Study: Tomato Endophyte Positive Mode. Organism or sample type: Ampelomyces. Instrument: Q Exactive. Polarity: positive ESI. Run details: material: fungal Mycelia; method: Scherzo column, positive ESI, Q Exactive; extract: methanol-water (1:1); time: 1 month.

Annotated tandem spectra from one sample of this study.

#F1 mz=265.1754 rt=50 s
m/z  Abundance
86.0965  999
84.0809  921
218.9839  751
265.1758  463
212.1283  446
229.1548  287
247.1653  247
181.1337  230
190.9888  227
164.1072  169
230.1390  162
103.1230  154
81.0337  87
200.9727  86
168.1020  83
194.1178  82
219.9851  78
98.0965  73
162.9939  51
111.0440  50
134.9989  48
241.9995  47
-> Likely formula C11H24N2O5 ([M+H]+, ion C11H25N2O5+). Class: Organooxygen compounds. Estimated probability 1.00.
Peaks:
  81.0337: C5H5O+
  84.0809: C5H10N+
  86.0965: C5H12N+
  98.0965: C6H12N+
  103.1230: C5H15N2+
  111.0440: C6H7O2+
  164.1072: C10H14NO+
  168.1020: C9H14NO2+
  181.1337: C10H17N2O+
  194.1178: C11H16NO2+
  212.1283: C11H18NO3+
  229.1548: C11H21N2O3+
  230.1390: C11H20NO4+
  247.1653: C11H23N2O4+
  265.1758: C11H25N2O5+ (precursor)
Chance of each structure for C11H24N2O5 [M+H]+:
  NCCCCCNCC(=O)C(O)C(O)C(O)CO (in silico) 11%
  NCCCCCNC(C=O)C(O)C(O)C(O)CO (in silico) 3%
  other 86%

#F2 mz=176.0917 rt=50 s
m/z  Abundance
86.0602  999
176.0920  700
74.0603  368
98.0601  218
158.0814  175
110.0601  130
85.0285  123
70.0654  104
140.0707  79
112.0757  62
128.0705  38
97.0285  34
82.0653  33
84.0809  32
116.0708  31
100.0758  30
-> Level 3: related to the [M+H-H2O]+ ion of Glucosamine, NC1C(O)OC(CO)C(O)C1O, with +CH2 (+14.0157 Da). (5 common, 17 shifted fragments) That gives C7H14NO4+. Suggests one more CH2 (methylated form or homolog).
Peaks:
  70.0654: C4H8N+
  74.0603: C3H8NO+
  82.0653: C5H8N+
  84.0809: C5H10N+
  85.0285: C4H5O2+
  86.0602: C4H8NO+
  97.0285: C5H5O2+
  98.0601: C5H8NO+
  100.0758: C5H10NO+
  110.0601: C6H8NO+
  112.0757: C6H10NO+
  116.0708: C5H10NO2+
  128.0705: C6H10NO2+
  140.0707: C7H10NO2+
  158.0814: C7H12NO3+
  176.0920: C7H14NO4+ (precursor)

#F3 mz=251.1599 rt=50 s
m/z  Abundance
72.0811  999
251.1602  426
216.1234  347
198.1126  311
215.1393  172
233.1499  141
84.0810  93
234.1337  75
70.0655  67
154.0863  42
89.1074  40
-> Likely formula C10H22N2O5 ([M+H]+, ion C10H23N2O5+). Class: Organooxygen compounds. Estimated probability 1.00.
Peaks:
  70.0655: C4H8N+
  72.0811: C4H10N+
  84.0810: C5H10N+
  154.0863: C8H12NO2+
  198.1126: C10H16NO3+
  215.1393: C10H19N2O3+
  216.1234: C10H18NO4+
  233.1499: C10H21N2O4+
  234.1337: C10H20NO5+
  251.1602: C10H23N2O5+ (precursor)
Chance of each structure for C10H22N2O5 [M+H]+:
  NCCCCNCC(=O)C(O)C(O)C(O)CO (in silico) 5%
  NCCCCNC1C(O)OC(CO)C(O)C1O (in silico) 4%
  NCCCCNCC1(O)OC(CO)C(O)C1O (in silico) 4%
  NCCCCNC(C=O)C(O)C(O)C(O)CO (in silico) 3%
  other 84%
